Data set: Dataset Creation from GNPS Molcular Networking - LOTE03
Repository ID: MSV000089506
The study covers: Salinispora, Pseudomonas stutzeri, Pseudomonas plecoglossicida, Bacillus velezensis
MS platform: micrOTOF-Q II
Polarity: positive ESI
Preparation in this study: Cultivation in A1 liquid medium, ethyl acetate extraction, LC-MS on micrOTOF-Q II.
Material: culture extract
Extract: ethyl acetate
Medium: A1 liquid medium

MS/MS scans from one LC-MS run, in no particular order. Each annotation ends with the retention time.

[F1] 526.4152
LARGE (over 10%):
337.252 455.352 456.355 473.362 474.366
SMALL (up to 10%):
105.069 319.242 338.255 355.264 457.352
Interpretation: Likely formula C30H52O6 ([M+NH4]+, ion C30H56NO6+). Class: Steroids and steroid derivatives. Confidence 0.95. tR 25.04 min.
Peak formulas, by exact mass: 105.069: C8H9+; 455.352: C30H47O3+ (H9NO3 lost); 457.352: C26H49O6+ (C4H7N lost); 473.362: C30H49O4+ (2 H2O + NH3 lost)
Structure candidates for C30H52O6 [M+NH4]+, most likely first: 0.30 CCCCOCCOC(=O)CCC(C)C1CCC2C3C(O)CC4CC(O)CCC4(C)C3CC(O)C12C; 0.09 CC(CCC(=O)O)C1CCC2C3C(O)CC4CC(O)CC(C(C)OC(C)(C)C)C4(C)C3CC(O)C12C; 0.05 CCCCOC(C)OC(=O)CCC(C)C1CCC2C3C(O)CC4CC(O)CCC4(C)C3CC(O)C12C; 0.56 something else

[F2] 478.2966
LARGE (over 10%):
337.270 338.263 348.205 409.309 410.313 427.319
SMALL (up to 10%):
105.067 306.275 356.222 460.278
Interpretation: LPE 18:2, C23H44NO7P, [M+H]+; lysophosphatidylethanolamine by its class-specific fragments. tR 21.06 min.

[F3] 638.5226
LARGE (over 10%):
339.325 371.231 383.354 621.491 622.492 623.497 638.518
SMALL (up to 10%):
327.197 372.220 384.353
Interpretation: Composition C34H72NO9+; not identified further. Confidence 0.94. tR 33.14 min.
Peak formulas, by exact mass: 339.325: C22H43O2+; 371.231: C16H35O9+; 372.220: C15H34NO9+; 621.491: C34H69O9+ (NH3 lost); 638.518: C34H72NO9+ (precursor)

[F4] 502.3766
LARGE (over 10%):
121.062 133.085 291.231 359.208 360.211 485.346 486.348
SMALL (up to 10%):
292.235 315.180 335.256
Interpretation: Likely formula C27H48O7 ([M+NH4]+, ion C27H52NO7+). Confidence 0.95. tR 25.88 min.
Peak formulas, by exact mass: 315.180: C16H27O6+ (C11H25NO lost); 359.208: C18H31O7+ (C9H21N lost); 485.346: C27H49O7+ (NH3 lost)
Structure candidates for C27H48O7 [M+NH4]+, most likely first: 0.16 CCCCCCC(C)(C)c1ccc(OCCOCCOCCOCCOCCOCCO)cc1; 0.04 CCCCCCCCCc1ccc(OCCOCCOCCOCCOCCOCCO)cc1; 0.80 something else

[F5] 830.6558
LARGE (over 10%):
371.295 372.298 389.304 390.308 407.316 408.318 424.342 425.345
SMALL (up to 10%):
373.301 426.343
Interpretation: Composition C50H88NO8+; not identified further. This ion alone may not settle the call. Confidence 0.91. tR 25.40 min.
Peak formulas, by exact mass: 371.295: C25H39O2+; 389.304: C25H41O3+; 407.316: C25H43O4+; 424.342: C25H46NO4+; 425.345: C29H45O2+

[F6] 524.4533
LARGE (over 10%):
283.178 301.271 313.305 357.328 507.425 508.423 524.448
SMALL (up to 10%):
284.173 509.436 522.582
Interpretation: Composition C28H62NO7+; not identified further. Class: Organooxygen compounds. Confidence 1.00. tR 33.09 min.
Peak formulas, by exact mass: 284.173: C11H26NO7+; 507.425: C28H59O7+ (NH3 lost); 508.423: C27H58NO7+ (CH4 lost); 524.448: C28H62NO7+ (precursor)

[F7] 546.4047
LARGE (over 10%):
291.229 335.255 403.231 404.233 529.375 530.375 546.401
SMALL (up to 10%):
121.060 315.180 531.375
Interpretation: Composition C29H56NO8+; not identified further. Class: Benzene and substituted derivatives. Confidence 0.92. tR 25.30 min.
Peak formulas, by exact mass: 315.180: C16H27O6+; 403.231: C20H35O8+ (C9H21N lost); 529.375: C29H53O8+ (NH3 lost); 530.375: C28H52NO8+ (CH4 lost); 546.401: C29H56NO8+ (precursor)

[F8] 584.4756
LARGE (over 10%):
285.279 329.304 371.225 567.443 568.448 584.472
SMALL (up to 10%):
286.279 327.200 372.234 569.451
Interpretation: Composition C30H66NO9+; not identified further. Class: Organooxygen compounds. Confidence 0.98. tR 30.38 min.
Peak formulas, by exact mass: 285.279: C18H37O2+; 327.200: C14H31O8+; 371.225: C16H35O9+; 567.443: C30H63O9+ (NH3 lost); 584.472: C30H66NO9+ (precursor)

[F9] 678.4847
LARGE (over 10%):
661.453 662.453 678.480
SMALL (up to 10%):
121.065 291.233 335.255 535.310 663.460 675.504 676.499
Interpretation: Composition C35H68NO11+; not identified further. Confidence 0.96. tR 25.01 min.
Peak formulas, by exact mass: 121.065: C8H9O+; 291.233: C19H31O2+; 535.310: C26H47O11+ (C9H21N lost); 661.453: C35H65O11+ (NH3 lost); 662.453: C34H64NO11+ (CH4 lost); 678.480: C35H68NO11+ (precursor)

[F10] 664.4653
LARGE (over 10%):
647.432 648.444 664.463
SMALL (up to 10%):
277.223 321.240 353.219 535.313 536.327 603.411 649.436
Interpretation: Likely formula C34H62O11 ([M+NH4]+, ion C34H66NO11+). Confidence 0.90. tR 23.62 min.
Peak formulas, by exact mass: 321.240: C20H33O3+; 353.219: C16H33O8+; 535.313: C26H47O11+ (C8H19N lost); 603.411: C32H59O10+ (C2H7NO lost); 647.432: C34H63O11+ (NH3 lost); 664.463: C34H66NO11+ (precursor)
Structure candidates for C34H62O11 [M+NH4]+, most likely first: 0.48 Oxtoxynol-10, CC(C)(C)CC(C)(C)c1ccc(OCCOCCOCCOCCOCCOCCOCCOCCOCCOCCO)cc1; 0.07 CCCCCC(C)(C)c1ccc(OCCOCCOCCOCCOCCOCCOCCOCCOCCOCCO)cc1; 0.04 CCCCCCCCc1ccc(OCCOCCOCCOCCOCCOCCOCCOCCOCCOCCO)cc1; 0.04 CCCCCCCCc1ccccc1OCCOCCOCCOCCOCCOCCOCCOCCOCCOCCO; 0.37 something else

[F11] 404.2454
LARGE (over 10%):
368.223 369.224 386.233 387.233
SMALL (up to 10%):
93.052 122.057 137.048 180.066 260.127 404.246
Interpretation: Composition C23H34NO5+; not identified further. Confidence 0.90. tR 20.08 min.
Peak formulas, by exact mass: 180.066: C9H10NO3+; 260.127: C15H18NO3+ (C8H16O2 lost); 368.223: C23H30NO3+ (2 H2O lost); 386.233: C23H32NO4+ (H2O lost); 404.246: C23H34NO5+ (precursor)

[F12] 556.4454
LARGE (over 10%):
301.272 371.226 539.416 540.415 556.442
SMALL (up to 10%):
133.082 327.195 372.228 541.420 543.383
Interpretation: Composition C28H62NO9+; not identified further. Class: Organooxygen compounds. Confidence 0.98. tR 27.13 min.
Peak formulas, by exact mass: 301.272: C18H37O3+; 371.226: C16H35O9+ (C12H27N lost); 539.416: C28H59O9+ (NH3 lost); 540.415: C27H58NO9+ (CH4 lost); 556.442: C28H62NO9+ (precursor)

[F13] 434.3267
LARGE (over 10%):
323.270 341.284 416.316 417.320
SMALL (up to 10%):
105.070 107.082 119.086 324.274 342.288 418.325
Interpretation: Glycolithocholic acid, CC(CCC(=O)NCC(=O)O)C1CCC2C3CCC4CC(O)CCC4(C)C3CCC12C or a close isomer (C26H43NO4, [M+H]+). Class: Steroids and steroid derivatives. Confidence 0.93. tR 20.73 min.
Peak formulas, by exact mass: 105.070: C8H9+; 119.086: C9H11+; 341.284: C24H37O+ (C2H7NO3 lost); 416.316: C26H42NO3+ (H2O lost)
Structure candidates for C26H43NO4 [M+H]+, most likely first: 0.44 Glycolithocholic acid, CC(CCC(=O)NCC(=O)O)C1CCC2C3CCC4CC(O)CCC4(C)C3CCC12C; 0.56 something else

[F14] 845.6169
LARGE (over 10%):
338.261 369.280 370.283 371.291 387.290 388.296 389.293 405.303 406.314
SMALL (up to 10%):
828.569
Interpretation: Composition C50H85O10+; not identified further. Class: Steroids and steroid derivatives. Confidence 0.99. tR 20.40 min.
Peak formulas, by exact mass: 369.280: C25H37O2+; 387.290: C25H39O3+; 405.303: C25H41O4+
Structure candidates for C25H42O5 [2M+H]+, most likely first: 0.20 Cholic Acid, Methyl Ester, COC(=O)CCC(C)C1CCC2C3C(O)CC4CC(O)CCC4(C)C3CC(O)C12C; 0.04 COC(=O)CCC(C)C1CCC2C3C(O)CC4(O)CC(O)CCC4(C)C3CCC12C; 0.76 something else

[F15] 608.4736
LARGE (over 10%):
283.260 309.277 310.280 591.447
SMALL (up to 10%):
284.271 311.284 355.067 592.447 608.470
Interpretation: Likely formula C32H62O9 ([M+NH4]+, ion C32H66NO9+). Class: Fatty Acyls. Confidence 0.95. tR 31.59 min.
Peak formulas, by exact mass: 309.277: C20H37O2+; 591.447: C32H63O9+ (NH3 lost); 592.447: C31H62NO9+ (CH4 lost); 608.470: C32H66NO9+ (precursor)
Structure candidates for C32H62O9 [M+NH4]+, most likely first: 0.17 CCCCCCCCC=CCCCCCCCC(=O)OCCOCCOCCOCCOCCOCCOCCO (in silico); 0.83 something else

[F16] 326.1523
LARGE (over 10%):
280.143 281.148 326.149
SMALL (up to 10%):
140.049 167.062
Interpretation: Likely formula C18H19N3O3 ([M+H]+, ion C18H20N3O3+). Confidence 0.99. tR 19.97 min.
Peak formulas, by exact mass: 140.049: C10H6N+ (C8H14N2O3 lost); 167.062: C11H7N2+ (C7H13NO3 lost); 280.143: C17H18N3O+ (CH2O2 lost); 326.149: C18H20N3O3+ (precursor)
Structure candidates for C18H19N3O3 [M+H]+, most likely first: 0.09 CC(C)CC(NC(=O)c1cc2c(cn1)[nH]c1ccccc12)C(=O)O; 0.05 CCC(C)C(NC(=O)c1cc2c(cn1)[nH]c1ccccc12)C(=O)O; 0.86 something else

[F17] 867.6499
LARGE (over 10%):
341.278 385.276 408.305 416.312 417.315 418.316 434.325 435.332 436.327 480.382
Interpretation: Composition C52H87N2O8+; not identified further. Confidence 1.00. tR 20.72 min.
Peak formulas, by exact mass: 341.278: C19H37N2O3+; 385.276: C25H37O3+; 434.325: C26H44NO4+; 435.332: C23H47O7+; 436.327: C22H46NO7+; 480.382: C32H50NO2+
Structure candidates for C26H43NO4 [2M+H]+, most likely first: 0.30 Glycolithocholic acid, CC(CCC(=O)NCC(=O)O)C1CCC2C3CCC4CC(O)CCC4(C)C3CCC12C; 0.06 CC(CCC(=O)O)C1CCC2C3CCC4CC(OC(=O)CN)CCC4(C)C3CCC12C; 0.64 something else

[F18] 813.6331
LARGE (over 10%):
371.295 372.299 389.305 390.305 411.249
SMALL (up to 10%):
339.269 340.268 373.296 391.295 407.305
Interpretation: Composition C50H85O8+; not identified further. Class: Steroids and steroid derivatives. Confidence 1.00. tR 25.41 min.
Peak formulas, by exact mass: 339.269: C24H35O+; 371.295: C25H39O2+; 373.296: C21H41O5+; 389.305: C25H41O3+
Structure candidates for C25H42O4 [2M+H]+, most likely first: 0.30 COC(=O)CCC(C)C1CCC2C3C(O)CC4CC(O)CCC4(C)C3CCC12C; 0.08 Methyl Deoxycholate, COC(=O)CCC(C)C1CCC2C3CCC4CC(O)CCC4(C)C3CC(O)C12C; 0.06 COC(=O)CCC(C)C1CCC2C3CC(O)C4CC(O)CCC4(C)C3CCC12C; 0.04 COC(=O)CCC(C)C1CCC2C3CCC4CC(O)CCC4(C)C3C(O)CC12C; 0.52 something else

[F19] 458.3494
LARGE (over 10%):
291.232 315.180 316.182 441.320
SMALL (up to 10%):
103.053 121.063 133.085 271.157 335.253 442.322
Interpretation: Likely formula C25H44O6 ([M+NH4]+, ion C25H48NO6+). Confidence 0.93. tR 25.74 min.
Peak formulas, by exact mass: 315.180: C16H27O6+ (C9H21N lost); 441.320: C25H45O6+ (NH3 lost)
Structure candidates for C25H44O6 [M+NH4]+, most likely first: 0.26 CCCCCCC(C)(C)c1ccc(OCCOCCOCCOCCOCCO)cc1; 0.11 CCCCCCCCCc1ccc(OCCOCCOCCOCCOCCO)cc1; 0.04 CCCCCC(C)(CC)c1ccc(OCCOCCOCCOCCOCCO)cc1; 0.59 something else

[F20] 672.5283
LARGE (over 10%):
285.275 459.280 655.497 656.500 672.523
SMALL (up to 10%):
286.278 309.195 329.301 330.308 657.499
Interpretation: Composition C34H74NO11+; not identified further. Class: Organooxygen compounds. Confidence 0.97. tR 30.19 min.
Peak formulas, by exact mass: 459.280: C20H43O11+; 655.497: C34H71O11+ (NH3 lost); 672.523: C34H74NO11+ (precursor)

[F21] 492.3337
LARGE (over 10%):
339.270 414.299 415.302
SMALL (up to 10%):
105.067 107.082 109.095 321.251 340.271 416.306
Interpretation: Likely formula C28H45NO6 ([M+H]+, ion C28H46NO6+). Class: Steroids and steroid derivatives. Confidence 0.99. tR 20.80 min.
Peak formulas, by exact mass: 339.270: C24H35O+ (C4H11NO5 lost); 414.299: C26H40NO3+ (C2H6O3 lost)
Structure candidates for C28H45NO6 [M+H]+, most likely first: 0.09 CC(=O)OC1CCC2(C)C(CCC3C2CC(O)C2(C)C(C(C)CCC(=O)NCC(=O)O)CCC32)C1 (in silico); 0.03 CC(=O)OC1CCC2(C)C(C1)CC(O)C1C2CCC2(C)C(C(C)CCC(=O)NCC(=O)O)CCC12 (in silico); 0.88 something else

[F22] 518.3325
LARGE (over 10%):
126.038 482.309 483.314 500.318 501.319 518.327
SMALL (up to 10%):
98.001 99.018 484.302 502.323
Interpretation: Likely formula C30H47NO4S ([M+H]+, ion C30H48NO4S+). Class: Steroids and steroid derivatives. Confidence 0.93. tR 25.33 min.
Peak formulas, by exact mass: 126.038: C6H8NS+; 482.309: C30H44NO2S+ (2 H2O lost); 500.318: C30H46NO3S+ (H2O lost); 518.327: C30H48NO4S+ (precursor)

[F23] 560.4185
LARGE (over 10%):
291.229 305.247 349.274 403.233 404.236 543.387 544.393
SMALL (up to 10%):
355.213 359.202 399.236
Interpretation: Likely formula C30H54O8 ([M+NH4]+, ion C30H58NO8+). Confidence 0.91. tR 26.63 min.
Peak formulas, by exact mass: 291.229: C19H31O2+; 305.247: C20H33O2+; 403.233: C20H35O8+ (C10H23N lost); 543.387: C30H55O8+ (NH3 lost)
